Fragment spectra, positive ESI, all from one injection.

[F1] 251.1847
pk 59.0496 999 <C3H7O+ (loss of C9H20O4)>, pk 117.0911 158 <C6H13O2+ (loss of C6H14O3)>, pk 193.0838 155, pk 245.7370 56, pk 144.8956 55, pk 66.8857 48
Identity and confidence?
Likely formula C12H26O5 ([M+H]+, ion C12H27O5+). Class: Organooxygen compounds. Estimated probability 0.94. Retention time: 177 s.
Chance of each structure for C12H26O5 [M+H]+: Tetrapropylene glycol, CC(O)COC(C)COC(C)COC(C)CO 0.53 | CC(O)COC(C)COCC(C)OCC(C)O 0.06 | 1-[2-[2-(2-hydroxypropoxy)propoxy]propoxy]propan-2-ol, CC(O)COCC(C)OCC(C)OCC(C)O 0.05 | CC(O)COCC(C)OC(C)COCC(C)O 0.05 | 3-[3-[3-(3-hydroxypropoxy)propoxy]propoxy]propan-1-ol, OCCCOCCCOCCCOCCCO 0.05 | not listed 0.26

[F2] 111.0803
pk 111.0804 999 <precursor>, pk 93.0699 248 <C7H9+ (loss of H2O)>, pk 55.0547 135 <C4H7+ (loss of C3H4O)>, pk 70.9421 110, pk 83.0856 84 <C6H11+ (loss of CO)>, pk 87.0040 69, pk 91.0542 62, pk 88.9525 50, pk 88.0041 37, pk 95.0490 37 <C6H7O+ (loss of CH4)>, pk 55.0183 32 <C3H3O+ (loss of C4H8)>, pk 69.0337 22 <C4H5O+ (loss of C3H6)>, pk 83.0492 22 <C5H7O+ (loss of C2H4)>, pk 67.0545 17 <C5H7+ (loss of C2H4O)>
Identity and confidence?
Composition C7H11O+; not identified further. Estimated probability 0.98. Retention time: 134 s.

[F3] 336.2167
pk 336.2178 999 <precursor>, pk 182.0813 343 <C9H12NO3+ (loss of C10H18O)>, pk 164.0707 279 <C9H10NO2+ (loss of C10H20O2)>, pk 218.1535 210 <C14H20NO+ (loss of C5H10O3)>, pk 236.1633 158, pk 101.0595 82 <C5H9O2+>, pk 227.0820 71, pk 151.1506 68, pk 55.0547 67 <C4H7+>, pk 95.0762 60, pk 74.9359 56, pk 66.9252 56
Best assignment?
Composition C19H30NO4+; not identified further. Estimated probability 0.95. Retention time: 198 s.

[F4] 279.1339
pk 279.1340 999 <precursor>, pk 128.0702 331 <C6H10NO2+ (loss of C8H9NO2)>, pk 136.0755 300 <C8H10NO+ (loss of C6H9NO3)>, pk 116.0704 297 <C5H10NO2+ (loss of C9H9NO2)>, pk 100.0758 117 <C5H10NO+ (loss of C9H9NO3)>, pk 261.1231 79 <C14H17N2O3+ (loss of H2O)>, pk 233.1304 77, pk 179.1168 74, pk 262.1067 70 <C14H16NO4+ (loss of NH3)>, pk 149.1309 68, pk 70.0654 61 <C4H8N+>, pk 193.0993 56, pk 87.0445 56 <C4H7O2+ (loss of C10H12N2O2)>, pk 69.9880 48
Which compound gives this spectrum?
Likely formula C14H18N2O4 ([M+H]+, ion C14H19N2O4+). Estimated probability 0.98. Retention time: 34 s.
Chance of each structure for C14H18N2O4 [M+H]+: tyrosyl-proline, NC(Cc1ccc(O)cc1)C(=O)N1CCCC1C(=O)O 0.27 | prolyltyrosine, O=C(O)C(Cc1ccc(O)cc1)NC(=O)C1CCCN1 0.05 | not listed 0.68

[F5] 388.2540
pk 89.0597 999 <C4H9O2+>, pk 133.0860 540 <C6H13O3+>, pk 177.1119 130 <C8H17O4+>, pk 371.2278 110 <C16H35O9+ (loss of NH3)>, pk 330.6878 41
Identity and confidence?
Best structure, with high confidence: Octaethylene glycol, OCCOCCOCCOCCOCCOCCOCCOCCO (C16H34O9, [M+NH4]+). Estimated probability 0.91. Retention time: 148 s.
Chance of each structure for C16H34O9 [M+NH4]+: Octaethylene glycol, OCCOCCOCCOCCOCCOCCOCCOCCO 0.91 | not listed 0.09

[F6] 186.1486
pk 186.1487 999 <precursor>, pk 140.1432 675 <C9H18N+ (loss of CH2O2)>, pk 84.0808 140 <C5H10N+ (loss of C5H10O2)>, pk 86.0962 101 <C5H12N+ (loss of C5H8O2)>, pk 140.0704 94, pk 70.0655 48 <C4H8N+ (loss of C6H12O2)>, pk 112.0752 43 <C6H10NO+ (loss of C4H10O)>, pk 168.1004 39, pk 88.1107 34
Which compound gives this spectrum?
Likely formula C10H19NO2 ([M+H]+, ion C10H20NO2+). Class: Carboxylic acids and derivatives. Estimated probability 0.96. Retention time: 44 s.

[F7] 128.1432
pk 128.1433 999 <precursor>, pk 83.0856 307 <C6H11+ (loss of C2H7N)>, pk 55.0547 105 <C4H7+ (loss of C4H11N)>, pk 100.0757 45, pk 82.0651 16, pk 84.0889 11, pk 70.0654 11, pk 69.0701 11, pk 72.0446 10
What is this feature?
Composition C8H18N+; not identified further. Estimated probability 1.00. Retention time: 33 s.

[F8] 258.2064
pk 258.2065 999 <precursor>, pk 240.1960 499 <C14H26NO2+ (loss of H2O)>, pk 226.1549 309, pk 140.0677 121, pk 87.0441 98 <C4H7O2+ (loss of C10H21NO)>, pk 222.1847 98 <C14H24NO+ (loss of 2 H2O)>, pk 84.0810 78 <C5H10N+ (loss of C9H18O3)>, pk 72.0811 65 <C4H10N+ (loss of C10H18O3)>, pk 70.0654 45 <C4H8N+ (loss of C10H20O3)>
Which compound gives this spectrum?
Likely formula C14H27NO3 ([M+H]+, ion C14H28NO3+). Estimated probability 0.96. Retention time: 157 s.

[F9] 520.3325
pk 89.0597 999 <C4H9O2+>, pk 133.0860 600 <C6H13O3+>, pk 177.1121 130 <C8H17O4+>, pk 369.2802 78, pk 87.0441 66 <C4H7O2+>, pk 143.9472 59
Which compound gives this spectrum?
Best structure, with high confidence: undecaethylene glycol, OCCOCCOCCOCCOCCOCCOCCOCCOCCOCCOCCO (C22H46O12, [M+NH4]+). Estimated probability 0.95. Retention time: 172 s.
Chance of each structure for C22H46O12 [M+NH4]+: undecaethylene glycol, OCCOCCOCCOCCOCCOCCOCCOCCOCCOCCOCCO 0.95 | not listed 0.05

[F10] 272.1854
pk 58.0656 999 <C3H8N+>, pk 272.1867 667 <precursor>, pk 123.1169 388 <C9H15+ (loss of C5H11NO4)>, pk 140.1427 77 <C9H18N+ (loss of C5H8O4)>, pk 115.0396 77 <C5H7O3+ (loss of C9H19NO)>, pk 183.9507 62, pk 156.1149 56
What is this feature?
Likely formula C14H25NO4 ([M+H]+, ion C14H26NO4+). Estimated probability 0.96. Retention time: 128 s.
Chance of each structure for C14H25NO4 [M+H]+: COC(=O)CCC(=O)OC1CC(C)(C)NC(C)(C)C1 0.25 | CC1(C)CC(OC(=O)CCCC(=O)O)CC(C)(C)N1 0.23 | CC(CC(=O)OC1CC(C)(C)NC(C)(C)C1)C(=O)O 0.04 | not listed 0.48

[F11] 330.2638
pk 330.2638 999 <precursor>, pk 312.2524 228 <C18H34NO3+ (loss of H2O)>, pk 294.2407 163, pk 130.1225 64 <C7H16NO+>, pk 95.0854 40 <C7H11+>, pk 69.0703 38 <C5H9+>, pk 193.8464 35, pk 163.0093 33, pk 132.8443 33, pk 148.8300 31, pk 86.0365 30, pk 51.0380 26
Identity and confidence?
Composition C18H36NO4+; not identified further. Estimated probability 1.00. Retention time: 182 s.

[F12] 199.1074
pk 199.1076 999 <precursor>, pk 181.0970 667 <C9H13N2O2+ (loss of H2O)>, pk 163.0865 666 <C9H11N2O+ (loss of 2 H2O)>, pk 87.0441 200 <C4H7O2+ (loss of C5H8N2O)>, pk 112.0393 198 <C5H6NO2+ (loss of C4H9NO)>, pk 153.0648 177, pk 154.0863 172 <C8H12NO2+ (loss of CH3NO)>, pk 182.0447 155, pk 151.0865 150 <C8H11N2O+ (loss of CH4O2)>, pk 182.0810 132 <C9H12NO3+ (loss of NH3)>, pk 156.0653 118 <C7H10NO3+ (loss of C2H5N)>, pk 86.0601 117 <C4H8NO+ (loss of C5H7NO2)>, pk 110.0600 117 <C6H8NO+ (loss of C3H7NO2)>, pk 152.0703 110 <C8H10NO2+ (loss of CH5NO)>
Identity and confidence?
Composition C9H15N2O3+; not identified further. Estimated probability 0.99. Retention time: 26 s.

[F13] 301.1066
pk 123.0439 999 <C7H7O2+ (loss of C10H10O3)>, pk 265.0860 458 <C17H13O3+ (loss of 2 H2O)>, pk 207.0648 301 <C11H11O4+ (loss of C6H6O)>, pk 161.0594 266 <C10H9O2+ (loss of C7H8O3)>, pk 107.0491 240 <C7H7O+ (loss of C10H10O4)>, pk 247.0757 233 <C17H11O2+ (loss of 3 H2O)>, pk 283.0966 206 <C17H15O4+ (loss of H2O)>, pk 121.0283 197 <C7H5O2+ (loss of C10H12O3)>, pk 241.0866 170 <C15H13O3+ (loss of C2H4O2)>, pk 147.0439 110 <C9H7O2+ (loss of C8H10O3)>, pk 301.1067 105 <precursor>, pk 201.0391 82, pk 280.7978 78, pk 143.0151 76
What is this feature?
Likely formula C17H16O5 ([M+H]+, ion C17H17O5+). Estimated probability 0.90. Retention time: 178 s.

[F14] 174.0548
pk 146.0599 999 <C9H8NO+ (loss of CO)>, pk 174.0548 592 <precursor>, pk 129.0911 151, pk 72.0811 149, pk 147.0631 65, pk 148.9768 39, pk 150.0141 36, pk 128.0496 35, pk 156.1027 31
Identity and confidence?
Likely formula C10H7NO2 ([M+H]+, ion C10H8NO2+). Estimated probability 0.96. Retention time: 63 s.
Chance of each structure for C10H7NO2 [M+H]+: 2-quinolinecarboxylic acid, O=C(O)c1ccc2ccccc2n1 0.23 | not listed 0.77

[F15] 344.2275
pk 89.0597 999 <C4H9O2+>, pk 133.0858 754 <C6H13O3+>, pk 327.2006 325 <C14H31O8+ (loss of NH3)>, pk 177.1115 122 <C8H17O4+ (loss of C6H17NO4)>, pk 235.9200 58, pk 55.9540 55, pk 107.0487 52 <C7H7O+>, pk 59.9759 51, pk 90.0624 49, pk 67.0640 47, pk 66.0871 43
Which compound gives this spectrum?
Best structure, with high confidence: heptaethylene glycol, OCCOCCOCCOCCOCCOCCOCCO (C14H30O8, [M+NH4]+). Estimated probability 0.94. Retention time: 133 s.
Chance of each structure for C14H30O8 [M+NH4]+: heptaethylene glycol, OCCOCCOCCOCCOCCOCCOCCO 0.94 | not listed 0.06

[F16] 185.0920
pk 125.0710 999 <C6H9N2O+ (loss of C2H4O2)>, pk 167.0815 884 <C8H11N2O2+ (loss of H2O)>, pk 185.0921 640 <precursor>, pk 166.0499 554, pk 148.0393 170, pk 149.0710 151 <C8H9N2O+ (loss of 2 H2O)>, pk 138.0553 114 <C7H8NO2+ (loss of CH5NO)>, pk 167.0539 113, pk 140.0707 63 <C7H10NO2+ (loss of CH3NO)>, pk 140.0340 56 <C6H6NO3+ (loss of C2H7N)>, pk 166.0864 55, pk 126.0550 43 <C6H8NO2+ (loss of C2H5NO)>, pk 112.0757 43 <C6H10NO+ (loss of C2H3NO2)>, pk 137.0709 41 <C7H9N2O+ (loss of CH4O2)>
What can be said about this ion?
Composition C8H13N2O3+; not identified further. Estimated probability 1.00. Retention time: 24 s.

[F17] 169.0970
pk 169.0971 999 <precursor>, pk 151.0866 463 <C8H11N2O+ (loss of H2O)>, pk 133.0760 303 <C8H9N2+ (loss of 2 H2O)>, pk 139.0866 150 <C7H11N2O+ (loss of CH2O)>, pk 152.0707 130 <C8H10NO2+ (loss of NH3)>, pk 124.0759 92 <C7H10NO+ (loss of CH3NO)>, pk 121.0762 63 <C7H9N2+ (loss of CH4O2)>, pk 70.0655 43 <C4H8N+ (loss of C4H5NO2)>, pk 109.0648 41 <C7H9O+ (loss of CH4N2O)>, pk 96.0443 31 <C5H6NO+ (loss of C3H7NO)>, pk 123.0552 26 <C6H7N2O+ (loss of C2H6O)>, pk 152.0902 25, pk 123.0803 24, pk 110.0600 24 <C6H8NO+ (loss of C2H5NO)>
What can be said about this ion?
Composition C8H13N2O2+; not identified further. Estimated probability 1.00. Retention time: 30 s.

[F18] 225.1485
pk 135.1169 999 <C10H15+ (loss of C3H6O3)>, pk 179.1429 938 <C12H19O+ (loss of CH2O2)>, pk 225.1478 447 <precursor>, pk 161.1322 339 <C12H17+ (loss of CH2O2 + H2O)>, pk 95.0857 327 <C7H11+ (loss of C6H10O3)>, pk 151.1479 277 <C11H19+ (loss of C2H2O3)>, pk 207.1374 249 <C13H19O2+ (loss of H2O)>, pk 107.0857 229 <C8H11+ (loss of C5H10O3)>, pk 109.1011 177 <C8H13+ (loss of C5H8O3)>, pk 81.0701 158 <C6H9+ (loss of C7H12O3)>, pk 121.1013 156 <C9H13+ (loss of C4H8O3)>, pk 123.0804 139 <C8H11O+ (loss of C5H10O2)>, pk 119.0855 119 <C9H11+ (loss of C4H10O3)>, pk 93.0699 102 <C7H9+ (loss of C6H12O3)>
Which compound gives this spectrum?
Likely formula C13H20O3 ([M+H]+, ion C13H21O3+). Estimated probability 0.71. Retention time: 179 s.

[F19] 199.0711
pk 182.0447 999 <C8H8NO4+ (loss of NH3)>, pk 181.0607 444 <C8H9N2O3+ (loss of H2O)>, pk 182.0804 253, pk 154.0861 217, pk 140.0706 166 <C7H10NO2+ (loss of CHNO2)>, pk 136.0755 99, pk 180.0657 90, pk 152.0708 70, pk 180.0294 69, pk 156.1019 64, pk 87.0440 61 <C4H7O2+ (loss of C4H4N2O2)>, pk 164.0702 58, pk 112.0393 58 <C5H6NO2+ (loss of C3H5NO2)>, pk 122.0602 54 <C7H8NO+ (loss of CH3NO3)>
Which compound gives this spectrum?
Likely formula C8H10N2O4 ([M+H]+, ion C8H11N2O4+). Estimated probability 0.77. Retention time: 33 s.

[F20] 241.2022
pk 241.2022 999 <precursor>, pk 156.1130 473 <C7H14N3O+ (loss of C5H11N)>, pk 173.1396 462 <C7H17N4O+ (loss of C5H8)>, pk 114.0912 443 <C6H12NO+ (loss of C6H13N3)>, pk 113.1072 262 <C6H13N2+ (loss of C6H12N2O)>, pk 69.0700 136 <C5H9+ (loss of C7H16N4O)>, pk 115.0866 129 <C5H11N2O+ (loss of C7H14N2)>, pk 131.1175 116 <C6H15N2O+ (loss of C6H10N2)>, pk 199.1800 39 <C11H23N2O+ (loss of CH2N2)>, pk 72.0811 34 <C4H10N+ (loss of C8H15N3O)>, pk 157.1162 30, pk 121.1508 27, pk 218.1048 26, pk 87.0504 21
Which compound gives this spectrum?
Likely formula C12H24N4O ([M+H]+, ion C12H25N4O+). Estimated probability 0.98. Retention time: 140 s.
Chance of each structure for C12H24N4O [M+H]+: CC(=O)NCCCCNC(N)=NCC=C(C)C 0.29 | CC(=O)NCCCCN(CC=C(C)C)C(=N)N 0.24 | not listed 0.47

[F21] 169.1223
pk 109.0650 999 <C7H9O+ (loss of C3H8O)>, pk 123.0805 566 <C8H11O+ (loss of C2H6O)>, pk 111.0440 427 <C6H7O2+ (loss of C4H10)>, pk 81.0701 416 <C6H9+ (loss of C4H8O2)>, pk 123.1168 231 <C9H15+ (loss of CH2O2)>, pk 95.0855 211 <C7H11+ (loss of C3H6O2)>, pk 151.1117 194 <C10H15O+ (loss of H2O)>, pk 144.1406 158, pk 67.0547 127 <C5H7+ (loss of C5H10O2)>
Annotation?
Composition C10H17O2+; not identified further. Estimated probability 1.00. Retention time: 147 s.

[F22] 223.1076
pk 205.0969 999 <C11H13N2O2+ (loss of H2O)>, pk 223.1076 699 <precursor>, pk 87.0441 555 <C4H7O2+ (loss of C7H8N2O)>, pk 139.0498 154 <C6H7N2O2+ (loss of C5H8O)>, pk 70.0654 141 <C4H8N+ (loss of C7H7NO3)>, pk 119.0165 137, pk 178.0499 120 <C9H8NO3+ (loss of C2H7N)>, pk 178.0852 116, pk 124.0393 110 <C6H6NO2+ (loss of C5H9NO)>, pk 206.0998 90, pk 206.0814 90 <C11H12NO3+ (loss of NH3)>, pk 180.0659 88 <C9H10NO3+ (loss of C2H5N)>, pk 58.0657 83 <C3H8N+ (loss of C8H7NO3)>, pk 108.0445 83 <C6H6NO+ (loss of C5H9NO2)>
Identity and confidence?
Composition C11H15N2O3+; not identified further. Estimated probability 0.99. Retention time: 30 s.

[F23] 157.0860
pk 83.0856 999 <C6H11+ (loss of C2H2O3)>, pk 55.0547 579 <C4H7+ (loss of C4H6O3)>, pk 69.0703 369 <C5H9+ (loss of C3H4O3)>, pk 125.0025 366, pk 115.9637 337, pk 56.9653 236, pk 98.0964 215, pk 74.9377 132, pk 97.0077 120, pk 111.0808 105 <C7H11O+ (loss of CH2O2)>, pk 106.9918 91, pk 110.0709 86, pk 126.0909 85, pk 133.9747 81
Identity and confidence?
Composition C8H13O3+; not identified further. Estimated probability 1.00. Retention time: 159 s.
Chance of each structure: Suberic acid, O=C(O)CCCCCCC(=O)O as [M+H-H2O]+ 0.19 | 3,3,5-trimethyloxane-2,6-dione, CC1CC(C)(C)C(=O)OC1=O as [M+H]+ 0.08 | 3-ethyl-3-methyloxane-2,6-dione, CCC1(C)CCC(=O)OC1=O as [M+H]+ 0.07 | 3,3-dimethyloxepane-2,7-dione, CC1(C)CCCC(=O)OC1=O as [M+H]+ 0.06 | not listed 0.60

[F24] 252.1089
pk 136.0618 999 <C5H6N5+ (loss of C5H8O3)>, pk 150.0550 130, pk 117.0546 129 <C5H9O3+ (loss of C5H5N5)>, pk 172.9525 101, pk 152.0706 58, pk 252.1068 48 <precursor>, pk 99.0440 47 <C5H7O2+ (loss of C5H7N5O)>, pk 154.9419 42, pk 101.0597 31
Best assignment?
[M+H]+ of C10H13N5O3. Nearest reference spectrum Deoxyadenosine, Nc1ncnc2c1ncn2C1CC(O)C(CO)O1; the fit is partial, so an isomer is as likely. Retention time: 22 s.

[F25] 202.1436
pk 130.0863 999 <C6H12NO2+ (loss of C4H8O)>, pk 202.1437 700 <precursor>, pk 112.0757 391 <C6H10NO+ (loss of C4H10O2)>, pk 84.0809 353 <C5H10N+ (loss of C5H10O3)>, pk 102.0914 313 <C5H12NO+ (loss of C5H8O2)>, pk 178.9696 249, pk 142.0863 242 <C7H12NO2+ (loss of C3H8O)>, pk 101.0598 185 <C5H9O2+ (loss of C5H11NO)>, pk 142.1225 184 <C8H16NO+ (loss of C2H4O2)>, pk 184.0962 166, pk 124.0757 163 <C7H10NO+ (loss of C3H10O2)>, pk 100.0759 149 <C5H10NO+ (loss of C5H10O2)>, pk 156.1383 141 <C9H18NO+ (loss of CH2O2)>, pk 156.1017 132 <C8H14NO2+ (loss of C2H6O)>
Annotation?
Likely formula C10H19NO3 ([M+H]+, ion C10H20NO3+). Estimated probability 0.83. Retention time: 27 s.
Chance of each structure for C10H19NO3 [M+H]+: CC(=O)CC(C)NC(C(=O)O)C(C)C 0.30 | not listed 0.70

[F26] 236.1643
pk 236.1645 999 <precursor>, pk 136.1122 433 <C9H14N+ (loss of C5H8O2)>, pk 101.0597 196 <C5H9O2+ (loss of C9H13N)>, pk 84.9596 148, pk 86.0966 112 <C5H12N+ (loss of C9H10O2)>, pk 83.0496 77 <C5H7O+ (loss of C9H15NO)>, pk 110.9111 75, pk 192.0693 74, pk 55.0547 72 <C4H7+ (loss of C10H15NO2)>, pk 162.1365 70, pk 74.0237 66 <C2H4NO2+ (loss of C12H18)>, pk 134.1549 61, pk 51.9477 55
What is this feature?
Composition C14H22NO2+; not identified further. Estimated probability 1.00. Retention time: 146 s.

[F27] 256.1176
pk 256.1185 999 <precursor>, pk 238.1072 215 <C12H16NO4+ (loss of H2O)>, pk 101.0599 214 <C5H9O2+ (loss of C7H9NO3)>, pk 156.0652 207 <C7H10NO3+ (loss of C5H8O2)>, pk 238.0703 181, pk 152.0705 176 <C8H10NO2+ (loss of C4H8O3)>, pk 87.0442 149 <C4H7O2+ (loss of C8H11NO3)>, pk 138.0550 142 <C7H8NO2+ (loss of C5H10O3)>, pk 70.0655 142 <C4H8N+ (loss of C8H10O5)>, pk 55.0547 109 <C4H7+>, pk 84.0808 101 <C5H10N+ (loss of C7H8O5)>, pk 83.0495 98 <C5H7O+ (loss of C7H11NO4)>, pk 211.0719 88, pk 122.0602 88 <C7H8NO+ (loss of C5H10O4)>
Identity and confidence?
Likely formula C12H17NO5 ([M+H]+, ion C12H18NO5+). Estimated probability 0.76. Retention time: 22 s.

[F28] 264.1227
pk 128.0707 999 <C6H10NO2+ (loss of C8H8O2)>, pk 100.0757 142 <C5H10NO+ (loss of C9H8O3)>, pk 164.1072 120 <C10H14NO+ (loss of C4H4O3)>, pk 247.1077 71, pk 176.0711 66 <C10H10NO2+ (loss of C4H8O2)>, pk 101.0596 66 <C5H9O2+ (loss of C9H9NO2)>, pk 227.1442 55, pk 136.0625 53, pk 149.0593 52 <C9H9O2+ (loss of C5H9NO2)>, pk 124.8765 48
Annotation?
Ion formula probably C14H18NO4+. Estimated probability 0.78. Retention time: 39 s.

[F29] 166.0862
pk 166.0861 999 <precursor>, pk 138.0912 963 <C8H12NO+ (loss of CO)>, pk 84.9598 745, pk 142.9669 253, pk 95.0854 176 <C7H11+ (loss of C2HNO2)>, pk 102.9706 145, pk 120.0812 105 <C8H10N+ (loss of CH2O2)>, pk 123.0802 95 <C8H11O+ (loss of HNCO)>, pk 149.0242 76, pk 110.0963 71 <C7H12N+ (loss of C2O2)>, pk 139.8564 65, pk 154.8211 61, pk 89.0583 54
What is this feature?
Composition C9H12NO2+; not identified further. Estimated probability 0.99. Retention time: 98 s.

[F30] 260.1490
pk 260.1501 999 <precursor>, pk 144.1018 804 <C7H14NO2+ (loss of C5H8O3)>, pk 130.0861 565 <C6H12NO2+ (loss of C6H10O3)>, pk 84.0808 551 <C5H10N+ (loss of C7H12O5)>, pk 86.0965 293 <C5H12N+ (loss of C7H10O5)>, pk 114.0549 274 <C5H8NO2+ (loss of C7H14O3)>, pk 126.0914 255 <C7H12NO+ (loss of C5H10O4)>, pk 112.0758 254 <C6H10NO+ (loss of C6H12O4)>, pk 87.0440 205 <C4H7O2+ (loss of C8H15NO3)>, pk 242.1385 185 <C12H20NO4+ (loss of H2O)>, pk 228.0987 178 <C11H16O5+•>, pk 101.0598 163 <C5H9O2+ (loss of C7H13NO3)>, pk 70.0654 157 <C4H8N+ (loss of C8H14O5)>, pk 146.0923 150
What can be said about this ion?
Likely formula C12H21NO5 ([M+H]+, ion C12H22NO5+). Class: Carboxylic acids and derivatives. Estimated probability 0.93. Retention time: 27 s.

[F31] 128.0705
pk 100.0757 999 <C5H10NO+ (loss of CO)>, pk 128.0705 984 <precursor>, pk 83.0856 299, pk 82.0652 298 <C5H8N+ (loss of CH2O2)>, pk 84.0445 242 <C4H6NO+ (loss of C2H4O)>, pk 70.0653 184 <C4H8N+ (loss of C2H2O2)>, pk 55.0548 180 <C4H7+ (loss of C2H3NO2)>, pk 110.0600 138 <C6H8NO+ (loss of H2O)>, pk 72.0448 107, pk 84.0808 100 <C5H10N+ (loss of CO2)>, pk 105.0033 94, pk 83.0491 81 <C5H7O+ (loss of CH3NO)>, pk 69.0701 67 <C5H9+ (loss of CHNO2)>, pk 100.0243 65
Best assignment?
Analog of 4-Hydroxy-2,5-Dimethylfuran-3(2h)-One (CC1=C(O)C(=O)C(C)O1); mass difference -0.9840, +HN -O. Formula C6H9NO2, [M+H]+. The formula is firmer than the structure. Retention time: 31 s.

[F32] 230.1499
pk 86.0965 999 <C5H12N+ (loss of C5H8N2O3)>, pk 230.1496 941 <precursor>, pk 116.0708 351 <C5H10NO2+ (loss of C5H10N2O)>, pk 212.1399 298 <C10H18N3O2+ (loss of H2O)>, pk 87.0441 186 <C4H7O2+ (loss of C6H13N3O)>, pk 70.0653 156 <C4H8N+ (loss of C6H12N2O3)>, pk 84.0808 151 <C5H10N+ (loss of C5H10N2O3)>, pk 58.0656 121 <C3H8N+ (loss of C7H12N2O3)>, pk 198.1230 120 <C9H16N3O2+ (loss of CH4O)>, pk 113.9496 66, pk 124.0753 64 <C7H10NO+ (loss of C3H10N2O2)>, pk 112.1122 60 <C7H14N+ (loss of C3H6N2O3)>
Annotation?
Composition C10H20N3O3+; not identified further. Class: Carboxylic acids and derivatives. Estimated probability 0.99. Retention time: 40 s.

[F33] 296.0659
pk 104.1070 999 <C5H14NO+ choline>, pk 236.9930 325 <C5H11KO6P+ (loss of C3H9N)>, pk 296.0660 322 <precursor>, pk 212.8510 229, pk 198.8764 218, pk 86.0964 154 <C5H12N+>, pk 176.8939 107, pk 105.1098 52, pk 287.9570 44, pk 84.0811 37, pk 202.2321 36
What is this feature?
Best structure, with high confidence: Glycero-3-phosphocholine, C[N+](C)(C)CCOP(=O)([O-])OCC(O)CO (C8H20NO6P, [M+K]+). Class: Glycerophospholipids. Estimated probability 0.90. Retention time: 17 s.
Chance of each structure for C8H20NO6P [M+K]+: Glycero-3-phosphocholine, C[N+](C)(C)CCOP(=O)([O-])OCC(O)CO 0.90 | not listed 0.10

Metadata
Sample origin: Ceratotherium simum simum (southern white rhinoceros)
Mass spectrometer: Q Exactive
This injection: sex: female; latitude and longitude as deposited: 32.88 N, 117.23 W; setting: zoo; extract: methanol-water (1:1); method: C18 reverse phase, positive ESI, Q Exactive; health: healthy; material: feces
Study: SD Zoo - Rhino fecal samples 2019
